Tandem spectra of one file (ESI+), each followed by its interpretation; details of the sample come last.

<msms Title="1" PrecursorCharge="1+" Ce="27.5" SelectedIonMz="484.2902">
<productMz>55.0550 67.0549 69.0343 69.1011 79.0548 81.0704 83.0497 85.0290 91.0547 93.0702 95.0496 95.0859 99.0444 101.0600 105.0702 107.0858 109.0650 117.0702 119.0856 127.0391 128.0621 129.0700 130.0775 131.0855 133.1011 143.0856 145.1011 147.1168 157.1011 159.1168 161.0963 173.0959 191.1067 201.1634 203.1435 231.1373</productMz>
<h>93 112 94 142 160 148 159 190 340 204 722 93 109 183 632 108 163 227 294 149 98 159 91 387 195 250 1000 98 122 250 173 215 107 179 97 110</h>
<ion>"C4H7+" "C5H7+" "C4H5O+" "" "C6H7+" "C6H9+" "C5H7O+" "C4H5O2+" "C7H7+" "C7H9+" "C6H7O+" "C7H11+" "C5H7O2+" "C5H9O2+" "C8H9+" "C8H11+" "C7H9O+" "C9H9+" "C9H11+" "C6H7O3+" "" "C10H9+" "" "C10H11+" "C10H13+" "C11H11+" "C11H13+" "C11H15+" "C12H13+" "C12H15+" "C11H13O+" "C12H13O+" "C12H15O2+" "C15H21+" "C14H19O+" "C15H19O2+"</ion>
</msms>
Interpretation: C25H42NO8+; most likely C25H38O8 as [M+NH4]+. No structure assigned. (p = 0.97).

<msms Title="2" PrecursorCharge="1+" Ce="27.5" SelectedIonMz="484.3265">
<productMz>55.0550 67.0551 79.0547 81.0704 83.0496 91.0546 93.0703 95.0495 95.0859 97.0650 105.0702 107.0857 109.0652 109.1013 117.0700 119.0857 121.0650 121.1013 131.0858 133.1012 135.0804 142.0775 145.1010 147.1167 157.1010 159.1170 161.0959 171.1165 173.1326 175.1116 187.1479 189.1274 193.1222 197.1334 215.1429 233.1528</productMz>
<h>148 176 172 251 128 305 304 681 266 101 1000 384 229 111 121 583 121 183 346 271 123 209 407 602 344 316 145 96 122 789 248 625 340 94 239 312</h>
<ion>"C4H7+" "C5H7+" "C6H7+" "C6H9+" "C5H7O+" "C7H7+" "C7H9+" "C6H7O+" "C7H11+" "C6H9O+" "C8H9+" "C8H11+" "C7H9O+" "C8H13+" "C9H9+" "C9H11+" "C8H9O+" "C9H13+" "C10H11+" "C10H13+" "C9H11O+" "" "C11H13+" "C11H15+" "C12H13+" "C12H15+" "C11H13O+" "C13H15+" "C13H17+" "C12H15O+" "" "C13H17O+" "" "" "" ""</ion>
</msms>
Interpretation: Level 3: related to the [M+NH4]+ ion of [(2E,6Z,10Z)-7,11-bis(acetyloxymethyl)-3,15-dimethylhexadeca-2,6,10,14-tetraenyl] acetate, CC(=O)OCC=C(C)CCC=C(CCC=C(CCC=C(C)C)COC(C)=O)COC(C)=O, with +H2O (+18.0106 Da). Ion formula C26H46NO7+. Treat the relationship as a lead only. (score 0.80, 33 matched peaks).

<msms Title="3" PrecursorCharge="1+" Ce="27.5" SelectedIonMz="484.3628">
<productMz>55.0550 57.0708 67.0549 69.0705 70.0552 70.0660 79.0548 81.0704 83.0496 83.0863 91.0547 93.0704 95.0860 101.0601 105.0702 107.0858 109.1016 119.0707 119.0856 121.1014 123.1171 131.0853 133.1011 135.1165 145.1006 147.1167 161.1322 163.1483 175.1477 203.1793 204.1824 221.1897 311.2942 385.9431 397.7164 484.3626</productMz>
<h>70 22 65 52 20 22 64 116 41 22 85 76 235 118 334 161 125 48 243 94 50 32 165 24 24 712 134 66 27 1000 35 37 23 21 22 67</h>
<ion>"C4H7+" "" "C5H7+" "C5H9+" "" "" "C6H7+" "C6H9+" "C5H7O+" "" "C7H7+" "C7H9+" "C7H11+" "C5H9O2+" "C8H9+" "C8H11+" "C8H13+" "C5H11O3+" "C9H11+" "C9H13+" "C9H15+" "" "C10H13+" "" "" "C11H15+" "C12H17+" "C12H19+" "" "C15H23+" "" "" "" "" "" "C27H50NO6+ (precursor)"</ion>
</msms>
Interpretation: C27H50NO6+; most likely C27H46O6 as [M+NH4]+. No structure assigned. Class: Prenol lipids. (p = 0.99).

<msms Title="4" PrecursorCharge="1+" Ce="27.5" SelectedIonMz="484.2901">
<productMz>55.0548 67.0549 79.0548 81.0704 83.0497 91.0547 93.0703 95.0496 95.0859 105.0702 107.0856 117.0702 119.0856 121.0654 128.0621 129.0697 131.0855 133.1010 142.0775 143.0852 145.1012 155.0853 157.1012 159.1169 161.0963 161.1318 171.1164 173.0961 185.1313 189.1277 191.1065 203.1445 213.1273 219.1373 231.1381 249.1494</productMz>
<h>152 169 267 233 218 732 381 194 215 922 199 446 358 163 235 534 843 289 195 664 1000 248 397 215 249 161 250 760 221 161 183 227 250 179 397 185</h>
<ion>"C4H7+" "C5H7+" "C6H7+" "C6H9+" "" "C7H7+" "C7H9+" "C6H7O+" "C7H11+" "C8H9+" "C8H11+" "C9H9+" "C9H11+" "C8H9O+" "" "C10H9+" "C10H11+" "C10H13+" "C11H10+•" "C11H11+" "C11H13+" "C12H11+" "C12H13+" "C12H15+" "C11H13O+" "C12H17+" "C13H15+" "C12H13O+" "" "" "" "" "" "" "" ""</ion>
</msms>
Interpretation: Level 3: related to the [M+NH4]+ ion of Chagreslactone, COC12CC3C(C(C)C1=CC(=O)O2)C(O)C(OC(C)=O)C1C(C)(COC(C)=O)CCCC31C, with +H2 (+2.0157 Da). So [M+NH4]+ of C25H38O8. The link is tentative. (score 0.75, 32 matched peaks).

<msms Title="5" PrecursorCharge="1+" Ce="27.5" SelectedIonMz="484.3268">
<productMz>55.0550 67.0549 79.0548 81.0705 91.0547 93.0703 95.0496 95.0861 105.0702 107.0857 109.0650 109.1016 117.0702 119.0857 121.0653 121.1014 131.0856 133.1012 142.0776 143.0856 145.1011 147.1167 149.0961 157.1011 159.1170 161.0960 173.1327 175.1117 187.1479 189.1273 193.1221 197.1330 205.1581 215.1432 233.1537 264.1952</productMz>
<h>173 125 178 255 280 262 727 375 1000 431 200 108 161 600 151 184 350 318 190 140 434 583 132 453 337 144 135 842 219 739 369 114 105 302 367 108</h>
<ion>"C4H7+" "C5H7+" "C6H7+" "C6H9+" "C7H7+" "C7H9+" "C6H7O+" "C7H11+" "C8H9+" "C8H11+" "C7H9O+" "C8H13+" "C9H9+" "C9H11+" "C8H9O+" "C9H13+" "C10H11+" "C10H13+" "" "C11H11+" "C11H13+" "C11H15+" "C10H13O+" "C12H13+" "C12H15+" "C11H13O+" "C13H17+" "C12H15O+" "" "C13H17O+" "" "" "" "" "" ""</ion>
</msms>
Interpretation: Level 3: related to the [M+NH4]+ ion of [(2E,6Z,10Z)-7,11-bis(acetyloxymethyl)-3,15-dimethylhexadeca-2,6,10,14-tetraenyl] acetate, CC(=O)OCC=C(C)CCC=C(CCC=C(CCC=C(C)C)COC(C)=O)COC(C)=O, with +H2O (+18.0106 Da). That gives C26H46NO7+. Treat the relationship as a lead only. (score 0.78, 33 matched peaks).

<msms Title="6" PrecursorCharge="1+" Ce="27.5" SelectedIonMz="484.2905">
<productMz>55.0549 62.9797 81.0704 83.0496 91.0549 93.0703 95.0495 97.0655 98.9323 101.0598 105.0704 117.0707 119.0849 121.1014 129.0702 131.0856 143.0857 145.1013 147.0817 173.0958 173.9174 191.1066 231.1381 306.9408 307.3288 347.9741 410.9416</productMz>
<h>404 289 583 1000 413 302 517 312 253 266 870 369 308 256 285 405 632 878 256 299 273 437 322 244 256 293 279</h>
<ion>"C4H7+" "" "C6H9+" "C5H7O+" "C7H7+" "C7H9+" "C6H7O+" "C6H9O+" "" "C5H9O2+" "C8H9+" "C9H9+" "C9H11+" "C9H13+" "C10H9+" "C10H11+" "C11H11+" "C11H13+" "" "C12H13O+" "" "C12H15O2+" "C15H19O2+" "" "" "" ""</ion>
</msms>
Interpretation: C25H42NO8+; most likely C25H38O8 as [M+NH4]+. No structure assigned. (p = 0.95).

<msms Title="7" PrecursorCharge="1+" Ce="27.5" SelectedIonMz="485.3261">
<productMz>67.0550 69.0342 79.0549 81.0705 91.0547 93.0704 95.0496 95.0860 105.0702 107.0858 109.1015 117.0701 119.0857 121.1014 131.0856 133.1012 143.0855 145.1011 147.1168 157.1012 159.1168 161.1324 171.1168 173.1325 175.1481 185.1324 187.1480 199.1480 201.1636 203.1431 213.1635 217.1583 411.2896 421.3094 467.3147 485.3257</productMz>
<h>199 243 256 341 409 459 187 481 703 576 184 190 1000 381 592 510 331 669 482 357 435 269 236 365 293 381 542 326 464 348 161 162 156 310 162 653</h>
<ion>"C5H7+" "C4H5O+" "C6H7+" "C6H9+" "C7H7+" "C7H9+" "C6H7O+" "C7H11+" "C8H9+" "C8H11+" "C8H13+" "C9H9+" "C9H11+" "C9H13+" "C10H11+" "C10H13+" "C11H11+" "C11H13+" "C11H15+" "C12H13+" "C12H15+" "C12H17+" "C13H15+" "C13H17+" "C13H19+" "" "C14H19+" "C15H19+" "C15H21+" "C14H19O+" "C16H21+" "C15H21O+" "" "C29H41O2+ (loss of CH2O2 + H2O)" "C30H43O4+ (loss of H2O)" "C30H45O5+ (precursor)"</ion>
</msms>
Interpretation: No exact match. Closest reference: Asiatic Acid, CC1CCC2(C(=O)O)CCC3(C)C(=CCC4C5(C)CC(O)C(O)C(C)(CO)C5CCC43C)C2C1C ([M+H-H2O]+ 471.3469), shifted by +13.9793 (+O -H2). Ion formula C30H45O5+. Probably CH2 oxidized to a carbonyl; the site is not known. The formula is firmer than the structure. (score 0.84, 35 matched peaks).

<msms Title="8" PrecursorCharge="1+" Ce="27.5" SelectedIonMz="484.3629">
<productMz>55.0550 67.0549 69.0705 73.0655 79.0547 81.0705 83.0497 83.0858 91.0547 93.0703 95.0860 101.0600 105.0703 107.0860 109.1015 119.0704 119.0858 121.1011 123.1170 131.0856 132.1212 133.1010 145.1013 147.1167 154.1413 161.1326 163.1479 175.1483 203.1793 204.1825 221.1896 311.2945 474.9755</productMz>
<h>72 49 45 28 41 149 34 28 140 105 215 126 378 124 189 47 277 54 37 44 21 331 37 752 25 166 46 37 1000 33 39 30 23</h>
<ion>"C4H7+" "C5H7+" "C5H9+" "" "C6H7+" "C6H9+" "" "" "C7H7+" "C7H9+" "C7H11+" "C5H9O2+" "C8H9+" "C8H11+" "C8H13+" "C5H11O3+" "C9H11+" "C9H13+" "" "C10H11+" "" "C10H13+" "" "C11H15+" "" "C12H17+" "C12H19+" "" "C15H23+" "" "" "" ""</ion>
</msms>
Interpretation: C27H50NO6+; most likely C27H46O6 as [M+NH4]+. No structure assigned. Class: Prenol lipids. (p = 0.99).

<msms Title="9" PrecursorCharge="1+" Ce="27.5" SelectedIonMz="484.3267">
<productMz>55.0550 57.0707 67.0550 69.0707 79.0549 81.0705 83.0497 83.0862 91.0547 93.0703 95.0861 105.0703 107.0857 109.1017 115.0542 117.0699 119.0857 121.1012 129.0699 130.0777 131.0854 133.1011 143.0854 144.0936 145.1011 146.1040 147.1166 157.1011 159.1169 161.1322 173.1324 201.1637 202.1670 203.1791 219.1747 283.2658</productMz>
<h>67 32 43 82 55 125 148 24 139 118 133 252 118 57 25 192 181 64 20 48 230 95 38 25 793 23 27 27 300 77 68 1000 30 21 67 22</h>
<ion>"C4H7+" "" "C5H7+" "C5H9+" "C6H7+" "C6H9+" "C5H7O+" "" "C7H7+" "C7H9+" "C7H11+" "C8H9+" "C8H11+" "C8H13+" "" "C9H9+" "C9H11+" "C9H13+" "" "" "C10H11+" "C10H13+" "" "" "C11H13+" "" "" "" "C12H15+" "C12H17+" "C13H17+" "C15H21+" "" "" "C15H23O+" ""</ion>
</msms>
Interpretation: C26H46NO7+; most likely C26H42O7 as [M+NH4]+. No structure assigned. (p = 0.98).

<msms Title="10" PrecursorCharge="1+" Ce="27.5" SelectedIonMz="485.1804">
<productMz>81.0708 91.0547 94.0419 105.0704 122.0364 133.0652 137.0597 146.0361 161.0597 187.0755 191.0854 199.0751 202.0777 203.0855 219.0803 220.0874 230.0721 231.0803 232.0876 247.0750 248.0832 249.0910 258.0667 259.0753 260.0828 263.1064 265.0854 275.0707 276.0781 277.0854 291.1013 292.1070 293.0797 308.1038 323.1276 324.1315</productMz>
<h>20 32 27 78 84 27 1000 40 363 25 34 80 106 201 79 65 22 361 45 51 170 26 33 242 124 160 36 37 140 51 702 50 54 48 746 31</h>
<ion>"" "" "" "C8H9+" "" "" "C8H9O2+" "" "C10H9O2+" "" "" "C13H11O2+" "C16H10+•" "C16H11+" "C16H11O+" "" "" "C17H11O+" "" "C17H11O2+" "C17H12O2+•" "" "" "C18H11O2+" "C18H12O2+•" "C18H15O2+" "" "" "C18H12O3+•" "C18H13O3+" "C19H15O3+" "" "" "" "C20H19O4+" ""</ion>
</msms>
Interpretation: Best ion formula, uncertain: C26H29O9+. (p = 0.79).

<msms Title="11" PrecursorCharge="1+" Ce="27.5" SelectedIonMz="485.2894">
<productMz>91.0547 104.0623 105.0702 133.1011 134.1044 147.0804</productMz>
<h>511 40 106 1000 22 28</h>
<ion>"C7H7+" "" "C8H9+" "C10H13+" "" "C10H11O+"</ion>
</msms>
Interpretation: [M+H]+ of C29H40O6; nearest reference CCCc1ccc(C2OC(C(O)CO)C3OC(c4ccc(CCC)cc4)OC(CCC)C3O2)cc1, or a close isomer. Class: Benzenoids / Benzene and substituted derivatives. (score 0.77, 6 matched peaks).

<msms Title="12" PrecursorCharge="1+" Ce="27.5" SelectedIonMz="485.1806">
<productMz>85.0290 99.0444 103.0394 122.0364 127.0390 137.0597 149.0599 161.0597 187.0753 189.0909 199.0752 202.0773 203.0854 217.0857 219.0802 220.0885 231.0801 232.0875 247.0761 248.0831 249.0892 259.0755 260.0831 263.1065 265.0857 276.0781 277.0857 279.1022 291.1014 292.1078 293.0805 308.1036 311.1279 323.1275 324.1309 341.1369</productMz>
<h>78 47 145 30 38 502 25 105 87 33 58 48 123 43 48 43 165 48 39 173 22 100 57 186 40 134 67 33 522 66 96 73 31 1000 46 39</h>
<ion>"C4H5O2+" "C5H7O2+" "C4H7O3+" "" "" "C8H9O2+" "" "C10H9O2+" "C12H11O2+" "" "C13H11O2+" "" "C16H11+" "C13H13O3+" "C16H11O+" "" "C17H11O+" "" "" "C17H12O2+•" "" "C18H11O2+" "" "C18H15O2+" "C17H13O3+" "C18H12O3+•" "C18H13O3+" "" "C19H15O3+" "" "C18H13O4+" "" "" "C20H19O4+" "" ""</ion>
</msms>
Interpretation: Best ion formula, uncertain: C26H29O9+. (p = 0.79).

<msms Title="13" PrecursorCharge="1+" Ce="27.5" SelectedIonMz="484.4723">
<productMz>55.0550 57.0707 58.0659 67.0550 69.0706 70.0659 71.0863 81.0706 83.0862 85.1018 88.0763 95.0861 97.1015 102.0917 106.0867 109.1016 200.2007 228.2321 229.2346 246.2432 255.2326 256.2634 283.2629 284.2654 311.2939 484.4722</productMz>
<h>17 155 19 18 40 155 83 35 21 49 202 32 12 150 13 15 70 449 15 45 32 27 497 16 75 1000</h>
<ion>"" "C4H9+" "" "" "C5H9+" "" "C5H11+" "C6H9+" "C6H11+" "C6H13+" "" "C7H11+" "" "" "" "" "C12H26NO+" "C14H30NO+" "" "C14H32NO2+" "C16H31O2+" "C16H34NO+" "C18H35O2+" "" "C20H39O2+" "C30H62NO3+ (precursor)"</ion>
</msms>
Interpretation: Composition C30H62NO3+; not identified further. (p = 0.97).

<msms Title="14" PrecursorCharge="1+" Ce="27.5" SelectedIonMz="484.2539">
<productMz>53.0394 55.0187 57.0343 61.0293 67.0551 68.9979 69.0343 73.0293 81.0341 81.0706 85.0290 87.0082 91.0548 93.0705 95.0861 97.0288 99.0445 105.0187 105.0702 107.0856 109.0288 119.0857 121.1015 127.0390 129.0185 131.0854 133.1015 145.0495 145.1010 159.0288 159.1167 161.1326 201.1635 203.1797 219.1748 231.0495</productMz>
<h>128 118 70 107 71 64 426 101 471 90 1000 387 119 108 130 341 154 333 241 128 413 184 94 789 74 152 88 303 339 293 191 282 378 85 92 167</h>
<ion>"C4H5+" "C3H3O+" "C3H5O+" "C2H5O2+" "C5H7+" "C3HO2+" "C4H5O+" "C3H5O2+" "C5H5O+" "C6H9+" "C4H5O2+" "C3H3O3+" "C7H7+" "C7H9+" "C7H11+" "C5H5O2+" "C5H7O2+" "C3H5O4+" "C8H9+" "C8H11+" "C6H5O2+" "C9H11+" "C9H13+" "C6H7O3+" "C5H5O4+" "C10H11+" "C10H13+" "C6H9O4+" "C11H13+" "C6H7O5+" "C12H15+" "C12H17+" "C15H21+" "C15H23+" "C15H23O+" "C9H11O7+"</ion>
</msms>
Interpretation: C24H38NO9+; most likely C24H34O9 as [M+NH4]+. No structure assigned. Class: Prenol lipids. (p = 0.92).

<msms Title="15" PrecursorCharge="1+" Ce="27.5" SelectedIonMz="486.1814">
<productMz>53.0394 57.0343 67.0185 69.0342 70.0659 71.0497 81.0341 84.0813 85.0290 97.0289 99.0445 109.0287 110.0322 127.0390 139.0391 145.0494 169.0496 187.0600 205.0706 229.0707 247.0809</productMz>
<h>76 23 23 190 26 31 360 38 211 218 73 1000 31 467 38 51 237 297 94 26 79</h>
<ion>"C4H5+" "" "" "C4H5O+" "" "" "C5H5O+" "" "C4H5O2+" "C5H5O2+" "C5H7O2+" "C6H5O2+" "" "C6H7O3+" "" "C6H9O4+" "C8H9O4+" "C8H11O5+" "C8H13O6+" "" "C10H15O7+"</ion>
</msms>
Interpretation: C18H32NO14+; most likely C18H28O14 as [M+NH4]+. No structure assigned. (p = 0.99).

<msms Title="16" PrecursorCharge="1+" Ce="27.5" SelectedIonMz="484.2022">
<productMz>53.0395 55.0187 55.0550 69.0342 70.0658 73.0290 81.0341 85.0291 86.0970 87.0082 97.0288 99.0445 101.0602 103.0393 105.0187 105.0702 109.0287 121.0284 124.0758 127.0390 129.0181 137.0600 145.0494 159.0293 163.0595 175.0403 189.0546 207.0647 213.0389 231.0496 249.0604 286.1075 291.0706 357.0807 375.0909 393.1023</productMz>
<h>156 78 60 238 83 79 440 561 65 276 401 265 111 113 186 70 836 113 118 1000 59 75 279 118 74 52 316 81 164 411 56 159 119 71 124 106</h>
<ion>"C4H5+" "C3H3O+" "C4H7+" "C4H5O+" "" "C3H5O2+" "C5H5O+" "C4H5O2+" "" "C3H3O3+" "C5H5O2+" "C5H7O2+" "C5H9O2+" "C4H7O3+" "C3H5O4+" "C8H9+" "C6H5O2+" "C7H5O2+" "" "C6H7O3+" "C5H5O4+" "C8H9O2+" "C6H9O4+" "C6H7O5+" "C6H11O5+" "" "C11H9O3+" "C11H11O4+" "C9H9O6+" "C9H11O7+" "C9H13O8+" "" "C11H15O9+" "" "" ""</ion>
</msms>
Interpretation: C19H34NO13+; most likely C19H30O13 as [M+NH4]+. No structure assigned. (p = 0.95).

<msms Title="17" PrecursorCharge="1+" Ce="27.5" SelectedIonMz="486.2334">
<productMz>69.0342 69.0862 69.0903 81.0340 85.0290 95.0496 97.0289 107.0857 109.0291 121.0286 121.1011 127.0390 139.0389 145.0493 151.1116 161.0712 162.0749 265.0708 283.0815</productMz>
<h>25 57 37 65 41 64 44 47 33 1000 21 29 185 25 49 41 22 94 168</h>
<ion>"" "" "" "C5H5O+" "C4H5O2+" "C6H7O+" "C5H5O2+" "C8H11+" "" "C7H5O2+" "" "" "C7H7O3+" "" "C10H15O+" "" "" "C13H13O6+" "C13H15O7+"</ion>
</msms>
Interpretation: C23H36NO10+; most likely C23H32O10 as [M+NH4]+. No structure assigned. (p = 0.99).

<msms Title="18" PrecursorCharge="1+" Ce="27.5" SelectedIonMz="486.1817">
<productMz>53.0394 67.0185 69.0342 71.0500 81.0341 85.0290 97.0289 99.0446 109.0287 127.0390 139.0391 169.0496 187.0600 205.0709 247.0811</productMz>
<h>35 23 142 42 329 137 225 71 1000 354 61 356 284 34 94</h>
<ion>"" "" "C4H5O+" "C4H7O+" "C5H5O+" "C4H5O2+" "C5H5O2+" "C5H7O2+" "C6H5O2+" "C6H7O3+" "C7H7O3+" "C8H9O4+" "C8H11O5+" "" "C10H15O7+"</ion>
</msms>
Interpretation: C18H32NO14+; most likely C18H28O14 as [M+NH4]+. No structure assigned. (p = 0.99).
